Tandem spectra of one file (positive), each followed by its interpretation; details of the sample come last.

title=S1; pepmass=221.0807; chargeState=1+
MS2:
67.0551;2
79.0549;3 [C6H7+]
81.0704;3
91.0545;8 [C7H7+]
93.0704;2 [C7H9+]
95.0862;2
105.0701;5 [C8H9+]
109.1013;2
111.0809;3
115.0546;4 [C9H7+]
117.0701;2 [C9H9+]
118.0414;4
119.0859;3 [C9H11+]
121.0651;4 [C8H9O+]
130.0651;3
131.0493;6 [C9H7O+ (C3H6O3 lost)]
132.0571;4
133.1011;2
137.0601;2
145.0650;3 [C10H9O+ (C2H4O3 lost)]
146.0364;2
147.0441;2 [C9H7O2+ (C3H6O2 lost)]
147.0803;4 [C10H11O+ (C2H2O3 lost)]
149.0597;3
158.0600;2
160.0520;6
161.0598;100 [C10H9O2+ (C2H4O2 lost)]
162.0638;2
172.0519;10
175.0753;24 [C11H11O2+ (CH2O2 lost)]
177.0913;2 [C11H13O2+ (CO2 lost)]
188.0464;3
193.1587;2
203.0702;40 [C12H11O3+ (H2O lost)]
206.1620;3
221.0798;3 [C12H13O4+ precursor]
END
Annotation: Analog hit: 7,8-dihydroxy-3,5,7-trimethyl-8H-isochromen-6-one | CC1=CC2=C(C)C(=O)C(C)(O)C(O)C2=CO1 | [M+H]+ | delta -2.0157 | -H2. Ion C12H13O4+, neutral C12H12O4. The scaffold is a hypothesis. Energy setting: 27.5.

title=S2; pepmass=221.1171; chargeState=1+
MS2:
91.0545;1
115.0545;2
117.0702;5 [C9H9+]
128.0622;1
133.0651;1
134.0725;1
143.0850;1
161.0603;1
162.0675;6
175.0757;4
177.0911;100 [C11H13O2+ (C2H4O lost)]
178.0947;2
END
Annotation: The ion is C13H17O3+. Energy setting: 27.5.

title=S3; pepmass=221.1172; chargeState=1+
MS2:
71.0499;1
79.0550;1
81.0706;3
91.0547;1
93.0704;1
105.0703;1
107.0860;2
115.0547;1
117.0702;4 [C9H9+]
119.0859;2
128.0621;1
133.1014;1
134.0725;1
135.1169;5 [C10H15+ (C3H2O3 lost)]
143.0854;1
145.0647;1
162.0676;5
175.0757;2
177.0910;100 [C11H13O2+ (C2H4O lost)]
178.0940;2
203.1794;1
END
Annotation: The ion is C13H17O3+. Energy setting: 27.5.
Structure candidates, most likely first: COc1cc(CCC=O)cc2c1OC(C)C2 as [M+H]+ 0.17; 2-methoxy-6-(oxiran-2-ylmethyl)-4-prop-2-enylphenol, C=CCc1cc(CC2CO2)c(O)c(OC)c1 as [M+H]+ 0.06; 3-(2-hydroxy-3-methoxy-5-prop-2-enylphenyl)propane-1,2-diol, C=CCc1cc(CC(O)CO)c(O)c(OC)c1 as [M+H-H2O]+ 0.05; not listed 0.72

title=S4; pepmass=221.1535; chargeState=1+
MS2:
55.0187;12 [C3H3O+]
55.0551;34 [C4H7+]
67.0550;24 [C5H7+]
69.0343;73 [C4H5O+]
69.0706;19 [C5H9+]
79.0549;39 [C6H7+]
81.0706;86 [C6H9+]
83.0498;38 [C5H7O+]
91.0547;25 [C7H7+]
93.0704;24 [C7H9+]
95.0496;16 [C6H7O+]
95.0861;33 [C7H11+]
105.0703;36 [C8H9+]
107.0859;28 [C8H11+]
109.0651;36 [C7H9O+]
109.1015;43 [C8H13+]
111.0808;24 [C7H11O+]
119.0858;49 [C9H11+]
121.0652;13 [C8H9O+]
121.1013;31 [C9H13+]
123.0807;34 [C8H11O+ (C6H10O lost)]
133.0646;12 [C9H9O+ (C5H12O lost)]
133.1013;28 [C10H13+ (C4H8O2 lost)]
135.1168;14 [C10H15+ (C4H6O2 lost)]
137.0597;57 [C8H9O2+ (C6H12 lost)]
137.0961;42 [C9H13O+ (C5H8O lost)]
151.0755;19 [C9H11O2+ (C5H10 lost)]
161.0598;26
161.1327;20 [C12H17+ (C2H4O2 lost)]
163.1117;23 [C11H15O+ (C3H6O lost)]
175.0757;17
175.1479;14 [C13H19+ (CH2O2 lost)]
177.0911;83 [C11H13O2+ (C3H8 lost)]
193.1586;19 [C13H21O+ (CO lost)]
203.1070;19
221.1536;100 [C14H21O2+ precursor]
END
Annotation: The ion is C14H21O2+. Energy setting: 27.5.

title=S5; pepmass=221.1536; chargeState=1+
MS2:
53.0394;5 [C4H5+]
55.0551;10 [C4H7+]
67.0550;18 [C5H7+]
69.0707;14 [C5H9+]
71.0498;4 [C4H7O+]
79.0549;65 [C6H7+]
81.0706;39 [C6H9+]
83.0861;4 [C6H11+]
85.0654;5 [C5H9O+]
91.0548;42 [C7H7+]
93.0704;100 [C7H9+]
95.0496;10 [C6H7O+]
95.0860;21 [C7H11+]
105.0703;40 [C8H9+]
107.0859;74 [C8H11+]
109.0651;7 [C7H9O+]
117.0701;6 [C9H9+]
119.0857;36 [C9H11+]
121.0650;4 [C8H9O+]
121.1013;21 [C9H13+]
123.0806;6 [C8H11O+ (C6H10O lost)]
129.0701;5
131.0859;8 [C10H11+ (C4H10O2 lost)]
133.1014;11 [C10H13+ (C4H8O2 lost)]
143.0855;9 [C11H11+ (C3H10O2 lost)]
147.0805;5 [C10H11O+ (C4H10O lost)]
147.1168;4 [C11H15+ (C3H6O2 lost)]
159.1168;9 [C12H15+ (C2H6O2 lost)]
161.0958;6 [C11H13O+ (C3H8O lost)]
161.1326;33 [C12H17+ (C2H4O2 lost)]
175.1116;6 [C12H15O+ (C2H6O lost)]
175.1479;9 [C13H19+ (CH2O2 lost)]
185.1324;18 [C14H17+ (2 H2O lost)]
203.1431;13 [C14H19O+ (H2O lost)]
206.1621;4
221.1537;32 [C14H21O2+ precursor]
END
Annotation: The ion is C14H21O2+. Energy setting: 27.5.

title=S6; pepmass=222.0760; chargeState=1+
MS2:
91.0549;3 [C7H7+]
103.0546;3 [C8H7+]
106.0655;1
115.0546;11 [C9H7+]
117.0574;2
118.0655;7 [C8H8N+]
120.0810;3
130.0653;100 [C9H8N+ (C2H4O4 lost)]
131.0493;4 [C9H7O+ (C2H5NO3 lost)]
131.0686;5
132.0445;3 [C8H6NO+ (C3H6O3 lost)]
132.0807;2 [C9H10N+ (C2H2O4 lost)]
133.0649;15 [C9H9O+ (C2H3NO3 lost)]
143.0602;2
146.0602;10 [C9H8NO+ (C2H4O3 lost)]
148.0757;10 [C9H10NO+ (C2H2O3 lost)]
158.0602;72 [C10H8NO+ (CH2O2 + H2O lost)]
159.0636;6
160.0763;1 [C10H10NO+ (CH2O3 lost)]
162.0544;1 [C9H8NO2+ (C2H4O2 lost)]
176.0709;4 [C10H10NO2+ (CH2O2 lost)]
176.0900;6
178.0863;10
186.0549;5 [C11H8NO2+ (2 H2O lost)]
204.0656;11 [C11H10NO3+ (H2O lost)]
205.0695;1
222.0762;5 [C11H12NO4+ precursor]
END
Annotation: Level 3: related to the [M+H]+ ion of Indolelactic acid, O=C(O)C(O)Cc1c[nH]c2ccccc12, with +O (+15.9949 Da). Formula C11H11NO4, [M+H]+. The formula is firmer than the structure. Energy setting: 27.5.

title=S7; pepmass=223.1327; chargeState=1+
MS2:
59.0499;12 [C3H7O+]
67.0551;22 [C5H7+]
69.0343;20 [C4H5O+]
79.0548;20 [C6H7+]
81.0705;16 [C6H9+]
83.0498;25 [C5H7O+]
91.0548;44 [C7H7+]
93.0704;91 [C7H9+]
95.0496;24 [C6H7O+]
95.0862;12 [C7H11+]
105.0703;30 [C8H9+]
107.0496;14 [C7H7O+]
107.0860;33 [C8H11+]
109.0651;17 [C7H9O+]
117.0701;14 [C9H9+]
119.0857;27 [C9H11+]
121.0650;100 [C8H9O+]
121.1013;25 [C9H13+]
129.0701;11 [C10H9+ (C3H10O3 lost)]
131.0856;16 [C10H11+ (C3H8O3 lost)]
133.1014;14 [C10H13+ (C3H6O3 lost)]
135.0804;19 [C9H11O+ (C4H8O2 lost)]
135.1166;12 [C10H15+ (C3H4O3 lost)]
139.0757;11 [C8H11O2+ (C5H8O lost)]
145.1008;21 [C11H13+ (C2H6O3 lost)]
149.0236;16
149.0961;67 [C10H13O+ (C3H6O2 lost)]
153.0906;12 [C9H13O2+ (C4H6O lost)]
157.1010;12 [C12H13+ (CH6O3 lost)]
159.1166;31 [C12H15+ (CH2O2 + H2O lost)]
163.1115;23 [C11H15O+ (C2H4O2 lost)]
175.1119;28 [C12H15O+ (CH4O2 lost)]
177.1271;19 [C12H17O+ (CH2O2 lost)]
187.1114;28 [C13H15O+ (2 H2O lost)]
205.1226;33 [C13H17O2+ (H2O lost)]
223.1344;51 [C13H19O3+ precursor]
END
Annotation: The ion is C13H19O3+. Energy setting: 27.5.

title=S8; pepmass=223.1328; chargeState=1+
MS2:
55.0186;1 [C3H3O+]
55.0551;6 [C4H7+]
65.0394;1 [C5H5+]
67.0551;6 [C5H7+]
69.0707;6 [C5H9+]
71.0498;1 [C4H7O+]
79.0550;4 [C6H7+]
81.0342;11 [C5H5O+]
81.0706;5 [C6H9+]
83.0497;2 [C5H7O+]
83.0862;2 [C6H11+]
91.0546;3 [C7H7+]
93.0703;3 [C7H9+]
94.0418;4 [C6H6O+•]
95.0497;18 [C6H7O+]
95.0861;3 [C7H11+]
97.0650;1 [C6H9O+]
105.0701;2 [C8H9+]
107.0495;5 [C7H7O+]
107.0860;2 [C8H11+]
109.0651;2 [C7H9O+]
109.1015;1 [C8H13+]
111.0809;1 [C7H11O+]
117.0701;1 [C9H9+]
119.0859;1 [C9H11+]
121.0649;1 [C8H9O+]
121.1013;1 [C9H13+]
123.0806;1 [C8H11O+]
131.0853;1 [C10H11+ (C3H8O3 lost)]
135.0807;1 [C9H11O+ (C4H8O2 lost)]
145.0649;1 [C10H9O+ (C3H10O2 lost)]
145.1014;2 [C11H13+ (C2H6O3 lost)]
149.0236;2
163.1115;1 [C11H15O+ (C2H4O2 lost)]
205.1225;2 [C13H17O2+ (H2O lost)]
223.1328;100 [C13H19O3+ precursor]
END
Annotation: The ion is C13H19O3+. Energy setting: 27.5.

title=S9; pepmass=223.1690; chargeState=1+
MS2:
53.0393;5 [C4H5+]
55.0551;19 [C4H7+]
67.0550;71 [C5H7+]
69.0706;15 [C5H9+]
79.0549;37 [C6H7+]
81.0341;14 [C5H5O+]
81.0705;100 [C6H9+]
83.0497;11 [C5H7O+]
83.0860;9 [C6H11+]
91.0546;19 [C7H7+]
93.0704;34 [C7H9+]
95.0496;70 [C6H7O+]
95.0860;100 [C7H11+]
97.0652;8 [C6H9O+]
105.0702;11 [C8H9+]
107.0494;6 [C7H7O+]
107.0858;23 [C8H11+]
109.0652;7 [C7H9O+]
109.1015;28 [C8H13+]
117.0699;6 [C9H9+]
119.0858;9 [C9H11+]
121.0648;5 [C8H9O+]
121.1014;22 [C9H13+]
123.0806;7 [C8H11O+]
131.0855;12
135.0806;5 [C9H11O+ (C5H12O lost)]
135.1167;8 [C10H15+ (C4H8O2 lost)]
145.1011;12 [C11H13+ (C3H10O2 lost)]
149.0237;5
149.0959;5 [C10H13O+ (C4H10O lost)]
159.1171;7 [C12H15+ (C2H8O2 lost)]
163.1119;10 [C11H15O+ (C3H8O lost)]
163.1481;5 [C12H19+ (C2H4O2 lost)]
187.1484;10 [C14H19+ (2 H2O lost)]
205.1591;5 [C14H21O+ (H2O lost)]
223.1682;22 [C14H23O2+ precursor]
END
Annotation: The ion is C14H23O2+. Energy setting: 27.5.

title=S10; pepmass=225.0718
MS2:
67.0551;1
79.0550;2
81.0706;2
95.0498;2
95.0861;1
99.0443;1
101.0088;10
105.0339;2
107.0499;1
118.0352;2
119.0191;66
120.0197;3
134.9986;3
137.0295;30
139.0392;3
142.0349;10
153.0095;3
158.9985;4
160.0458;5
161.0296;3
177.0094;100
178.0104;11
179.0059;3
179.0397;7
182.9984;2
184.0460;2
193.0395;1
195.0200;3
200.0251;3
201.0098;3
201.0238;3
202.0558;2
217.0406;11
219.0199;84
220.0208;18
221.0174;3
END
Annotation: No confident match or formula. Energy setting: 27.5.

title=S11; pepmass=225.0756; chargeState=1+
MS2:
53.0394;6 [C4H5+]
65.0394;1
67.0549;5 [C5H7+]
71.0133;2
75.0446;2
77.0392;3
79.0548;5 [C6H7+]
81.0340;1
81.0704;2
91.0548;7 [C7H7+]
95.0131;2
95.0496;100 [C6H7O+]
103.0393;2
105.0338;2
105.0449;2
109.0648;3
119.0493;9 [C8H7O+]
123.0078;3
123.0442;25 [C7H7O2+]
133.0282;2
135.0445;2
137.0599;6 [C8H9O2+ (C3H4O3 lost)]
140.1035;1
147.0438;7 [C9H7O2+ (C2H6O3 lost)]
151.0390;90 [C8H7O3+ (C3H6O2 lost)]
152.0420;2
165.0547;74 [C9H9O3+ (C2H4O2 lost)]
175.0391;4 [C10H7O3+ (CH6O2 lost)]
183.0656;2
193.0497;5 [C10H9O4+ (CH4O lost)]
END
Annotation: The ion is C11H13O5+. Energy setting: 27.5.

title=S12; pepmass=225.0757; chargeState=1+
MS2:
53.0394;3
67.0550;6 [C5H7+]
71.0499;2
79.0549;7 [C6H7+]
81.0342;2
81.0705;3
83.0499;5 [C5H7O+]
85.0291;2
91.0548;8 [C7H7+]
94.0419;2
95.0497;33 [C6H7O+]
99.0447;2
105.0338;2
107.0496;3
107.0860;2
109.0289;2
109.0652;6 [C7H9O+]
111.0444;5 [C6H7O2+]
119.0492;3
123.0079;3
123.0443;11 [C7H7O2+]
123.0808;2
127.0754;3
135.0440;3
137.0598;5 [C8H9O2+ (C3H4O3 lost)]
139.0390;96 [C7H7O3+ (C4H6O2 lost)]
147.0441;2
149.0233;5 [C8H5O3+ (C3H8O2 lost)]
151.0390;22 [C8H7O3+ (C3H6O2 lost)]
165.0547;100 [C9H9O3+ (C2H4O2 lost)]
175.0385;2
179.0893;3
181.0495;6 [C9H9O4+ (C2H4O lost)]
183.0652;5 [C9H11O4+ (C2H2O lost)]
193.0497;5 [C10H9O4+ (CH4O lost)]
225.0753;5 [C11H13O5+ precursor]
END
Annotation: The ion is C11H13O5+. Energy setting: 27.5.

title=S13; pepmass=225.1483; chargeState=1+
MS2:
55.0549;21 [C4H7+]
56.0114;6
57.0707;14 [C4H9+]
67.0549;13 [C5H7+]
69.9102;21
69.9143;14
71.0497;11 [C4H7O+]
79.0549;22 [C6H7+]
81.0704;17 [C6H9+]
83.0497;15 [C5H7O+]
91.0546;19 [C7H7+]
93.0703;12 [C7H9+]
95.0499;39 [C6H7O+]
95.0860;20 [C7H11+]
99.0440;8 [C5H7O2+]
101.9504;12
105.0337;8 [C7H5O+]
105.0699;15 [C8H9+]
107.0490;8 [C7H7O+]
107.0860;17 [C8H11+]
109.0651;14 [C7H9O+]
111.0805;7 [C7H11O+]
119.0855;19 [C9H11+]
121.1012;10 [C9H13+]
123.0442;9 [C7H7O2+]
139.0392;54 [C7H7O3+ (C6H14 lost)]
141.0698;8 [C11H9+ (C2H12O3 lost)]
152.0625;7
161.1320;7 [C12H17+ (CH2O2 + H2O lost)]
207.1379;14 [C13H19O2+ (H2O lost)]
225.1482;100 [C13H21O3+ precursor]
END
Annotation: Likely formula C13H20O3 ([M+H]+, ion C13H21O3+). Energy setting: 27.5.
Structure candidates for C13H20O3 [M+H]+, most likely first: Methyl jasmonate, CCC=CCC1C(=O)CCC1CC(=O)OC 0.14; not listed 0.86

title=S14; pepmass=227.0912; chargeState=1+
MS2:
53.0393;10 [C4H5+]
71.0499;28 [C4H7O+]
79.0548;13 [C6H7+]
81.0340;24 [C5H5O+]
83.0496;9 [C5H7O+]
91.0546;12 [C7H7+]
93.0704;16 [C7H9+]
95.0497;44 [C6H7O+]
97.0290;13 [C5H5O2+]
99.0079;9 [C4H3O3+]
100.1125;25
103.0547;14 [C8H7+]
107.0496;22 [C7H7O+]
109.0288;32 [C6H5O2+]
109.0650;8 [C7H9O+]
111.0444;15 [C6H7O2+]
121.0650;26 [C8H9O+]
123.0441;31 [C7H7O2+]
125.0234;14 [C6H5O3+]
125.0597;13 [C7H9O2+]
127.0390;10 [C6H7O3+]
131.0492;9 [C9H7O+ (C2H8O4 lost)]
137.0598;10 [C8H9O2+ (C3H6O3 lost)]
139.0390;96 [C7H7O3+ (C4H8O2 lost)]
141.0545;40 [C7H9O3+ (C4H6O2 lost)]
149.0597;48 [C9H9O2+ (C2H6O3 lost)]
151.0389;12 [C8H7O3+ (C3H8O2 lost)]
155.0339;26 [C7H7O4+ (C4H8O lost)]
165.0550;8 [C9H9O3+ (C2H6O2 lost)]
167.0704;100 [C9H11O3+ (C2H4O2 lost)]
177.0546;56 [C10H9O3+ (CH6O2 lost)]
181.0496;12 [C9H9O4+ (C2H6O lost)]
183.0655;10 [C9H11O4+ (C2H4O lost)]
195.0651;33 [C10H11O4+ (CH4O lost)]
209.0804;8 [C11H13O4+ (H2O lost)]
227.0910;11 [C11H15O5+ precursor]
END
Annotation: Likely formula C11H14O5 ([M+H]+, ion C11H15O5+). Energy setting: 27.5.
Structure candidates for C11H14O5 [M+H]+, most likely first: Sarracenin, COC(=O)C1=COC2OC3CC1C2C(C)O3 0.33; COC(=O)C1=COC2OC3OC(C)CC2C13 0.12; COC(=O)C1=COC(C)C2COC(=O)CC12 0.08; not listed 0.47

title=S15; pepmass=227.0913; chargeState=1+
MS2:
53.0394;5 [C4H5+]
67.0550;2
71.0135;2
77.0390;2
79.0549;16 [C6H7+]
81.0342;4
81.0706;3
91.0547;8 [C7H7+]
93.0703;6 [C7H9+]
95.0498;27 [C6H7O+]
97.0290;3
103.0551;6 [C8H7+]
105.0339;2
107.0496;100 [C7H7O+]
108.0529;2
109.0288;13 [C6H5O2+]
109.0652;2
121.0650;9 [C8H9O+]
123.0442;5 [C7H7O2+]
125.0236;4 [C6H5O3+]
125.0600;2
131.0488;2
133.0283;6 [C8H5O2+ (C3H10O3 lost)]
135.0441;3
137.0599;3
138.0092;1
139.0390;5 [C7H7O3+ (C4H8O2 lost)]
149.0600;7 [C9H9O2+ (C2H6O3 lost)]
151.0390;14 [C8H7O3+ (C3H8O2 lost)]
153.0546;3
165.0548;44 [C9H9O3+ (C2H6O2 lost)]
167.0711;10 [C9H11O3+ (C2H4O2 lost)]
177.0408;1
177.0545;8 [C10H9O3+ (CH6O2 lost)]
195.0654;3
209.0814;2
END
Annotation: Likely formula C11H14O5 ([M+H]+, ion C11H15O5+). Energy setting: 27.5.
Structure candidates for C11H14O5 [M+H]+, most likely first: Sarracenin, COC(=O)C1=COC2OC3CC1C2C(C)O3 0.27; COC(=O)C1=COC(C)C(C=O)C1CC=O 0.04; COC(=O)C1=COC2OC3OC(C)CC2C13 0.04; not listed 0.65

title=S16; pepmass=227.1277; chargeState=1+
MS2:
55.0187;8 [C3H3O+]
55.0551;16 [C4H7+]
67.0550;22 [C5H7+]
69.0707;12 [C5H9+]
79.0550;41 [C6H7+]
81.0342;8 [C5H5O+]
81.0705;22 [C6H9+]
83.0862;12 [C6H11+]
91.0549;18 [C7H7+]
93.0704;45 [C7H9+]
95.0496;30 [C6H7O+]
95.0861;43 [C7H11+]
99.0444;7 [C5H7O2+]
103.0547;10 [C8H7+]
105.0703;8 [C8H9+]
107.0496;84 [C7H7O+]
107.0859;32 [C8H11+]
109.0288;11 [C6H5O2+]
117.0702;8 [C9H9+]
119.0859;11 [C9H11+]
121.0650;19 [C8H9O+]
121.1013;14 [C9H13+]
123.0443;14 [C7H7O2+]
131.0495;11 [C9H7O+ (C3H12O3 lost)]
135.1169;55 [C10H15+ (C2H4O4 lost)]
137.0598;12 [C8H9O2+ (C4H10O2 lost)]
145.1012;29 [C11H13+ (CH6O4 lost)]
149.0598;20 [C9H9O2+ (C3H10O2 lost)]
151.0395;12
163.1117;74 [C11H15O+ (CH2O2 + H2O lost)]
165.0548;36 [C9H9O3+ (C3H10O lost)]
167.0704;100 [C9H11O3+ (C3H8O lost)]
177.0547;32
181.1219;17 [C11H17O2+ (CH2O2 lost)]
209.0811;7
227.1271;68 [C12H19O4+ precursor]
END
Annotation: Likely formula C12H18O4 ([M+H]+, ion C12H19O4+). Energy setting: 27.5.

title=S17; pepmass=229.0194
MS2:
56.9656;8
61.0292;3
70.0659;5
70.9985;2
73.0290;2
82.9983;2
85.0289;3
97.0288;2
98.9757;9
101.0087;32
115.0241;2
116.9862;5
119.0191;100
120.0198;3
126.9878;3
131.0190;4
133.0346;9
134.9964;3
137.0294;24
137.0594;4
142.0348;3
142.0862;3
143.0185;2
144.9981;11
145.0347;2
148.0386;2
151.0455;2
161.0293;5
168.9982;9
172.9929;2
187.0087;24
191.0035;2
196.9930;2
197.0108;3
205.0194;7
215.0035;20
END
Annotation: No annotation. Energy setting: 27.5.

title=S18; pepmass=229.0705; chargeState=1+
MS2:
53.0393;6 [C4H5+]
67.0549;13 [C5H7+]
69.0342;5 [C4H5O+]
70.0658;4
71.0499;4 [C4H7O+]
79.0548;10 [C6H7+]
81.0705;8 [C6H9+]
86.0969;4
91.0548;15 [C7H7+]
93.0703;5 [C7H9+]
95.0133;7 [C5H3O2+]
95.0496;98 [C6H7O+]
97.0288;8 [C5H5O2+]
97.0652;9 [C6H9O+]
105.0702;4
109.0652;19 [C7H9O+]
116.0710;6
119.0493;9 [C8H7O+]
123.0078;11
123.0442;52 [C7H7O2+]
125.0234;97 [C6H5O3+]
137.0598;21 [C8H9O2+ (C2H4O4 lost)]
141.0181;7 [C6H5O4+ (C4H8O2 lost)]
141.0547;20 [C7H9O3+ (C3H4O3 lost)]
147.0441;7 [C9H7O2+ (CH6O4 lost)]
151.0389;100 [C8H7O3+ (C2H6O3 lost)]
155.0700;10 [C8H11O3+ (C2H2O3 lost)]
165.0548;29 [C9H9O3+ (CH2O2 + H2O lost)]
167.0341;13 [C8H7O4+ (C2H6O2 lost)]
167.0701;4 [C9H11O3+ (CH2O3 lost)]
169.0495;13 [C8H9O4+ (C2H4O2 lost)]
169.0857;8
183.0651;3
193.0498;15 [C10H9O4+ (2 H2O lost)]
211.0599;49 [C10H11O5+ (H2O lost)]
229.0692;12 [C10H13O6+ precursor]
END
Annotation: Likely formula C10H12O6 ([M+H]+, ion C10H13O6+). Energy setting: 27.5.

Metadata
Species named by the depositors: Lonicera japonica
Instrument: Q Exactive
Data set: Reference metabolome of Lonicera japonica, several tissues, redundant spectra removed
